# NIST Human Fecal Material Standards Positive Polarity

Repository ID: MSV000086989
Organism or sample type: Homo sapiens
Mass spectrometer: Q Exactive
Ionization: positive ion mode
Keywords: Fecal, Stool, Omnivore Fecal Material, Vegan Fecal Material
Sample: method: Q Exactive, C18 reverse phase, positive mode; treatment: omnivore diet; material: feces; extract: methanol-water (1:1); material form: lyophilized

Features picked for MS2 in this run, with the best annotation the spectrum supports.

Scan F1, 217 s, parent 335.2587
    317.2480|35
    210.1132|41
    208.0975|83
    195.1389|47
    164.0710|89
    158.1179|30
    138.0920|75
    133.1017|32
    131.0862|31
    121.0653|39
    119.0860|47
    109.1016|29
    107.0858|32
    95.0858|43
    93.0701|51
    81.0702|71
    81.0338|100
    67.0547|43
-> Composition C21H35O3+; not identified further.
Peak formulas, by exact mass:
317.2480: C21H33O2+ (loss of H2O)
195.1389: C12H19O2+
133.1017: C10H13+
131.0862: C10H11+
121.0653: C8H9O+
119.0860: C9H11+
109.1016: C8H13+
107.0858: C8H11+
95.0858: C7H11+
93.0701: C7H9+
81.0702: C6H9+
81.0338: C5H5O+
67.0547: C5H7+

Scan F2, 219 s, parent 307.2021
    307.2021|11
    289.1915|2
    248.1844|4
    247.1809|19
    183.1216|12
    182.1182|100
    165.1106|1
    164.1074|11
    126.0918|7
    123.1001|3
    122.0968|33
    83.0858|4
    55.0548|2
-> Ion formula probably C17H27N2O3+.
Peak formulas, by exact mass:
307.2021: C17H27N2O3+ precursor
247.1809: C15H23N2O+ (loss of C2H4O2)
182.1182: C10H16NO2+
164.1074: C10H14NO+
126.0918: C7H12NO+
122.0968: C8H12N+

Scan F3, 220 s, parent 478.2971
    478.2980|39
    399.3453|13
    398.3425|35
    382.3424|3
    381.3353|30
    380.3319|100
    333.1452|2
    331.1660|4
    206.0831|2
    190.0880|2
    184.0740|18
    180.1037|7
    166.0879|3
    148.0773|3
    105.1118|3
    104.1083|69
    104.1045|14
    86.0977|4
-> Not annotated.

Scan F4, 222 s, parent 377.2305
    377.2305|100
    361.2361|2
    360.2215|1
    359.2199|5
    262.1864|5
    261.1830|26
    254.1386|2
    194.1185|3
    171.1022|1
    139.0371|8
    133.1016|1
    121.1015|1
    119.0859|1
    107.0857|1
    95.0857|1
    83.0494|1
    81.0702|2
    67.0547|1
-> Ion C20H34NaO5+, likely [M+Na]+ of C20H34O5; structure open.
Peak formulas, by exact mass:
377.2305: C20H34NaO5+ precursor
359.2199: C20H32NaO4+ (loss of H2O)
261.1830: C15H26NaO2+
139.0371: C5H8NaO3+
133.1016: C10H13+
119.0859: C9H11+
107.0857: C8H11+
95.0857: C7H11+
81.0702: C6H9+

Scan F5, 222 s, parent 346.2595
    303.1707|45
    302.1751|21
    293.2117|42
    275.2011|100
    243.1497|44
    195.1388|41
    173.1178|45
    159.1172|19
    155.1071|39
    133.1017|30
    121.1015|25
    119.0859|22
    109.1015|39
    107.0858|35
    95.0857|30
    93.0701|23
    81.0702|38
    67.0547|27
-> Ion C18H36NO5+, likely [M+NH4]+ of C18H32O5; structure open. Likely class: Fatty Acyls.
Peak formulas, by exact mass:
293.2117: C18H29O3+ (loss of 2 H2O + NH3)
275.2011: C18H27O2+ (loss of H9NO3)
173.1178: C9H17O3+
159.1172: C12H15+
155.1071: C9H15O2+
133.1017: C10H13+
121.1015: C9H13+
119.0859: C9H11+
109.1015: C8H13+
107.0858: C8H11+
95.0857: C7H11+
93.0701: C7H9+
81.0702: C6H9+
67.0547: C5H7+
